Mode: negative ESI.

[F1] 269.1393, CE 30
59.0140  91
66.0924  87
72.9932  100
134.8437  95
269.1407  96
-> The ion is C14H21O5-. Estimated probability 0.96. Elutes at 9.7 min.
Peak assignments: 59.0140 = C2H3O2- | 72.9932 = C2HO3- | 269.1407 = precursor

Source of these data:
Organism: Caenorhabditis elegans
MS platform: Thermo Orbitrap ID-X Tribrid
Study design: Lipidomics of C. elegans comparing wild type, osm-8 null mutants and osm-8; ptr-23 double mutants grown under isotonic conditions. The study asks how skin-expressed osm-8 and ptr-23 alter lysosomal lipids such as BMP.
Material: whole worms (day 1 adults)
Medium: NGM plates with OP50, 51 mM NaCl
Time: day 1 adult
Method: negative mode lipidomics, C18
Genotype: wild type
Title: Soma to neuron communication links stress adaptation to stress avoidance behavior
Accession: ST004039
